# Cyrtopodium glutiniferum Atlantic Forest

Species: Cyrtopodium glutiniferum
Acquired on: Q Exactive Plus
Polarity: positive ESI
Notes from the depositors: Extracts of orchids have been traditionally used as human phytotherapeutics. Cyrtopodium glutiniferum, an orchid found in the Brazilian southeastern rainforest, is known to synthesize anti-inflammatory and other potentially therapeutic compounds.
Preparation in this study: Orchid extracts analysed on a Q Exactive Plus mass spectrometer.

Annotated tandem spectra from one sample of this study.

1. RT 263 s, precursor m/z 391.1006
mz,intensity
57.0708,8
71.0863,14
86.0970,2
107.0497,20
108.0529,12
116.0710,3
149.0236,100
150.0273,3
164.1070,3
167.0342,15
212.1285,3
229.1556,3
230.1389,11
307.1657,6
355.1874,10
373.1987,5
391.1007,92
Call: Likely formula C14H24O10 ([M+K]+, ion C14H24KO10+). This ion alone may not settle the call.
Annotated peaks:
57.0708 C4H9+
71.0863 C5H11+
107.0497 C7H7O+
149.0236 C8H5O3+
167.0342 C8H7O4+
391.1007 precursor

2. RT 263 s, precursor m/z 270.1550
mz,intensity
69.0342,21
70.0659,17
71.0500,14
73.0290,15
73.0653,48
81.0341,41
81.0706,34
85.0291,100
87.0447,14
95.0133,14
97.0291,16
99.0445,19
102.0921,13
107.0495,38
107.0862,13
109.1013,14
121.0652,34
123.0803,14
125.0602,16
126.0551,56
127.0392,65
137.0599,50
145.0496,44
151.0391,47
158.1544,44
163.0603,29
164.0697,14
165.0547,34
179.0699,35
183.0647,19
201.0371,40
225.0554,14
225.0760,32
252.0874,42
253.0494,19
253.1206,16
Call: Composition C10H24NO7+; not identified further.
Annotated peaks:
69.0342 C4H5O+
71.0500 C4H7O+
73.0290 C3H5O2+
73.0653 C4H9O+
81.0341 C5H5O+
81.0706 C6H9+
85.0291 C4H5O2+
87.0447 C4H7O2+
95.0133 C5H3O2+
97.0291 C5H5O2+
99.0445 C5H7O2+
107.0495 C7H7O+
107.0862 C8H11+
109.1013 C8H13+
121.0652 C8H9O+
123.0803 C8H11O+
125.0602 C7H9O2+
127.0392 C6H7O3+
137.0599 C8H9O2+
145.0496 C6H9O4+
158.1544 C9H20NO+

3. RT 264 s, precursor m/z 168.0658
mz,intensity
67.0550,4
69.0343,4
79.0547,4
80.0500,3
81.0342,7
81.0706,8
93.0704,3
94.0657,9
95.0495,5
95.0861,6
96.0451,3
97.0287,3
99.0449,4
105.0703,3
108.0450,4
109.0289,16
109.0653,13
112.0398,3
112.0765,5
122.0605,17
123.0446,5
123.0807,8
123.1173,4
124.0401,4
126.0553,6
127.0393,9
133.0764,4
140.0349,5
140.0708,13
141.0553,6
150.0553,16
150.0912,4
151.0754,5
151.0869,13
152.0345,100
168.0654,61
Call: Composition C8H10NO3+; not identified further.
Annotated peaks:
67.0550 C5H7+
69.0343 C4H5O+ loss of C4H5NO2
81.0342 C5H5O+ loss of C3H5NO2
81.0706 C6H9+ loss of C2HNO3
94.0657 C6H8N+ loss of C2H2O3
95.0495 C6H7O+ loss of C2H3NO2
108.0450 C6H6NO+ loss of C2H4O2
109.0289 C6H5O2+ loss of C2H5NO
109.0653 C7H9O+ loss of CHNO2
112.0765 C6H10NO+ loss of C2O2
122.0605 C7H8NO+ loss of CH2O2
123.0446 C7H7O2+ loss of CH3NO
126.0553 C6H8NO2+ loss of C2H2O
127.0393 C6H7O3+ loss of C2H3N
140.0349 C6H6NO3+ loss of C2H4
140.0708 C7H10NO2+ loss of CO
141.0553 C7H9O3+ loss of HCN
150.0553 C8H8NO2+ loss of H2O
152.0345 C7H6NO3+ loss of CH4
168.0654 precursor

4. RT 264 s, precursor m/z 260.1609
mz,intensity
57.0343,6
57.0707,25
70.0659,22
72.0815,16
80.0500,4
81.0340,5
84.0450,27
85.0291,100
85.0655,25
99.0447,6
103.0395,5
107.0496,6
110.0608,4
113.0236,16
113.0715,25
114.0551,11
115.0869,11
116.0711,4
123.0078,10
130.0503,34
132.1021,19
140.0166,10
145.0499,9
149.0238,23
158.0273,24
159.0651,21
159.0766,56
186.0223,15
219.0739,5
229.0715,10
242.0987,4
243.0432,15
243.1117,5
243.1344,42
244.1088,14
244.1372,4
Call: Likely formula C11H21N3O4 ([M+H]+, ion C11H22N3O4+). Likely class: Carboxylic acids and derivatives.
Annotated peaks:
57.0343 C3H5O+
57.0707 C4H9+
70.0659 C4H8N+
72.0815 C4H10N+
80.0500 C5H6N+
81.0340 C5H5O+
84.0450 C4H6NO+
85.0291 C4H5O2+
85.0655 C5H9O+
99.0447 C5H7O2+
103.0395 C4H7O3+
107.0496 C7H7O+
110.0608 C6H8NO+
113.0236 C5H5O3+
113.0715 C5H9N2O+
114.0551 C5H8NO2+
115.0869 C5H11N2O+
116.0711 C5H10NO2+
130.0503 C5H8NO3+
132.1021 C6H14NO2+
145.0499 C6H9O4+
159.0651 C7H11O4+
159.0766 C6H11N2O3+
243.1344 C11H19N2O4+ loss of NH3

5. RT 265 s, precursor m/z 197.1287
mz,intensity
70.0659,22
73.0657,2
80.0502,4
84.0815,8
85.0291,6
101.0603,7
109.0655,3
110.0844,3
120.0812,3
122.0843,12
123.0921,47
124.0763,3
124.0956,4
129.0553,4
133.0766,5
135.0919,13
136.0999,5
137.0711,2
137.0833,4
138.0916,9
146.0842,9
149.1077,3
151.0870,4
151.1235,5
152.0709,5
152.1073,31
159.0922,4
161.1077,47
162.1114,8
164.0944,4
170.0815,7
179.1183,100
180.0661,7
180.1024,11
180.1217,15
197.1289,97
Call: Composition C10H17N2O2+; not identified further.
Annotated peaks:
70.0659 C4H8N+
84.0815 C5H10N+
85.0291 C4H5O2+
101.0603 C5H9O2+ loss of C5H8N2
122.0843 C7H10N2+•
123.0921 C7H11N2+ loss of C3H6O2
133.0766 C8H9N2+ loss of C2H8O2
135.0919 C8H11N2+ loss of C2H6O2
138.0916 C8H12NO+ loss of C2H5NO
151.1235 C9H15N2+ loss of CH2O2
152.0709 C8H10NO2+ loss of C2H7N
152.1073 C9H14NO+ loss of CH3NO
161.1077 C10H13N2+ loss of 2 H2O
179.1183 C10H15N2O+ loss of H2O
180.1024 C10H14NO2+ loss of NH3
197.1289 precursor

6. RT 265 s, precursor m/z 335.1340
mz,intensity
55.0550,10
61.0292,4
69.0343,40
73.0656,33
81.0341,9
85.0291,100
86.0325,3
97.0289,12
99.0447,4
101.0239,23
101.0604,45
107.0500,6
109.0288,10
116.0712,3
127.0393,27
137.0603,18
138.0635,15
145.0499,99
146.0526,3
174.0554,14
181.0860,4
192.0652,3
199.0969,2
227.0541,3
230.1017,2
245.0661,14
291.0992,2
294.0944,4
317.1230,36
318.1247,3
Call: Composition C14H23O9+; not identified further.
Annotated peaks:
55.0550 C4H7+
69.0343 C4H5O+
73.0656 C4H9O+
81.0341 C5H5O+
85.0291 C4H5O2+
97.0289 C5H5O2+
101.0239 C4H5O3+
101.0604 C5H9O2+
107.0500 C7H7O+
109.0288 C6H5O2+
127.0393 C6H7O3+
137.0603 C8H9O2+
145.0499 C6H9O4+
245.0661 C10H13O7+ loss of C4H10O2

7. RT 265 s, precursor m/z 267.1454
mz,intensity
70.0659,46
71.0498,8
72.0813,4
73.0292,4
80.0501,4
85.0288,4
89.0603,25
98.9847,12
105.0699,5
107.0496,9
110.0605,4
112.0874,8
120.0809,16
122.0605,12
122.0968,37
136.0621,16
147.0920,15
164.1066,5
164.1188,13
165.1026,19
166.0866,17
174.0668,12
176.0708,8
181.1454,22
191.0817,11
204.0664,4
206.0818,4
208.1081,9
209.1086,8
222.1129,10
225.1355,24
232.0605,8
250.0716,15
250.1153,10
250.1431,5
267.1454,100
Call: Formula C12H18N4O3 ([M+H]+), rings plus double bonds: 6. No structure assigned.
Annotated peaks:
70.0659 C4H8N+
71.0498 C4H7O+
72.0813 C4H10N+
73.0292 C3H5O2+
80.0501 C5H6N+
85.0288 C4H5O2+
105.0699 C8H9+
107.0496 C7H7O+
110.0605 C6H8NO+
112.0874 C5H10N3+
120.0809 C8H10N+
122.0605 C7H8NO+
122.0968 C8H12N+
147.0920 C9H11N2+
164.1066 C8H12N4+•
164.1188 C9H14N3+
165.1026 C9H13N2O+
166.0866 C9H12NO2+
174.0668 C9H8N3O+ loss of C3H11NO2
176.0708 C10H10NO2+ loss of C2H9N3O
181.1454 C9H17N4+ loss of C3H2O3
191.0817 C10H11N2O2+ loss of C2H8N2O
206.0818 C11H12NO3+ loss of CH7N3
208.1081 C10H14N3O2+ loss of C2H5NO
225.1355 C10H17N4O2+ loss of C2H2O
250.1431 C12H18N4O2+•
267.1454 precursor

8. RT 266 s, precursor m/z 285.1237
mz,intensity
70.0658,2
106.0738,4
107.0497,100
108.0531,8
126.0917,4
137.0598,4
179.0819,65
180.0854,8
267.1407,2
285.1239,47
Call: Composition C16H17N2O3+; not identified further.
Annotated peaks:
107.0497 C7H7O+
126.0917 C7H12NO+
137.0598 C8H9O2+
179.0819 C9H11N2O2+
285.1239 precursor

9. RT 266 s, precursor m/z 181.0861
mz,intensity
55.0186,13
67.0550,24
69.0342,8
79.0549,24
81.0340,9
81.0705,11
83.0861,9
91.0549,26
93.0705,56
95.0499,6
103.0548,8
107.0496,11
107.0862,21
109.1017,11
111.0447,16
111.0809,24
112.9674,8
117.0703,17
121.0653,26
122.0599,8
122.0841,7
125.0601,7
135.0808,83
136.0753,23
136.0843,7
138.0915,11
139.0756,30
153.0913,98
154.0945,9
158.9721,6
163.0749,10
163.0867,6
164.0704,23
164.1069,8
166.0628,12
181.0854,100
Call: Composition C10H13O3+; not identified further.
Annotated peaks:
55.0186 C3H3O+
67.0550 C5H7+
69.0342 C4H5O+
79.0549 C6H7+
81.0340 C5H5O+
81.0705 C6H9+
83.0861 C6H11+ loss of C4H2O3
91.0549 C7H7+ loss of C3H6O3
93.0705 C7H9+ loss of C3H4O3
95.0499 C6H7O+ loss of C4H6O2
103.0548 C8H7+ loss of C2H6O3
107.0496 C7H7O+ loss of C3H6O2
107.0862 C8H11+ loss of C2H2O3
109.1017 C8H13+ loss of C2O3
111.0447 C6H7O2+ loss of C4H6O
111.0809 C7H11O+ loss of C3H2O2
117.0703 C9H9+ loss of CH2O2 + H2O
121.0653 C8H9O+ loss of C2H4O2
125.0601 C7H9O2+ loss of C3H4O
135.0808 C9H11O+ loss of CH2O2
139.0756 C8H11O2+ loss of C2H2O
153.0913 C9H13O2+ loss of CO
166.0628 C9H10O3+•
181.0854 precursor

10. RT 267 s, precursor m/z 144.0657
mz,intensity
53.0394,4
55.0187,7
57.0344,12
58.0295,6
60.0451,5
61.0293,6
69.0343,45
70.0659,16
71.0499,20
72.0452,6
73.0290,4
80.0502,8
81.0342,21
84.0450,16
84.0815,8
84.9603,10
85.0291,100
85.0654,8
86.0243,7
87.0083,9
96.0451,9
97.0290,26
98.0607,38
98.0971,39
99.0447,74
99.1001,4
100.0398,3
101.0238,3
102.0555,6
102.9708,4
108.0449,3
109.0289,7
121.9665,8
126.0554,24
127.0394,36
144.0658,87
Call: Composition C6H10NO3+; not identified further.
Annotated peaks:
55.0187 C3H3O+ loss of C3H7NO2
57.0344 C3H5O+ loss of C3H5NO2
58.0295 C2H4NO+ loss of C4H6O2
60.0451 C2H6NO+ loss of C4H4O2
61.0293 C2H5O2+ loss of C4H5NO
69.0343 C4H5O+ loss of C2H5NO2
70.0659 C4H8N+ loss of C2H2O3
71.0499 C4H7O+ loss of C2H3NO2
72.0452 C3H6NO+ loss of C3H4O2
80.0502 C5H6N+ loss of CH2O2 + H2O
81.0342 C5H5O+ loss of CH5NO2
84.0450 C4H6NO+ loss of C2H4O2
85.0291 C4H5O2+ loss of C2H5NO
85.0654 C5H9O+ loss of CHNO2
86.0243 C3H4NO2+ loss of C3H6O
87.0083 C3H3O3+ loss of C3H7N
96.0451 C5H6NO+ loss of CH4O2
97.0290 C5H5O2+ loss of CH5NO
98.0607 C5H8NO+ loss of CH2O2
99.0447 C5H7O2+ loss of CH3NO
102.0555 C4H8NO2+ loss of C2H2O
109.0289 C6H5O2+ loss of H2O + NH3
126.0554 C6H8NO2+ loss of H2O
127.0394 C6H7O3+ loss of NH3
144.0658 precursor

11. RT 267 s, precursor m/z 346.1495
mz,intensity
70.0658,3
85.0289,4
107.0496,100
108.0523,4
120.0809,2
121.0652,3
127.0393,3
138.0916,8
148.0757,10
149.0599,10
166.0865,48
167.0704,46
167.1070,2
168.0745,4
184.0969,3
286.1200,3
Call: Composition C15H24NO8+; not identified further.
Annotated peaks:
107.0496 C7H7O+
149.0599 C9H9O2+
166.0865 C9H12NO2+
167.0704 C9H11O3+

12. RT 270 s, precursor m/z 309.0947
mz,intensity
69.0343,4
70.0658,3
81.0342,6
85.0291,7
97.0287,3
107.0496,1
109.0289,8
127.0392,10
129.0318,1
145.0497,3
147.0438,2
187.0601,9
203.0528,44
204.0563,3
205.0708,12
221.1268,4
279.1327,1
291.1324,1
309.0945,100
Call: Likely formula C13H18O7 ([M+Na]+, ion C13H18NaO7+).
Annotated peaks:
69.0343 C4H5O+
81.0342 C5H5O+
85.0291 C4H5O2+
97.0287 C5H5O2+
109.0289 C6H5O2+
127.0392 C6H7O3+
145.0497 C6H9O4+
147.0438 C9H7O2+
187.0601 C8H11O5+
203.0528 C6H12NaO6+
205.0708 C8H13O6+
309.0945 precursor
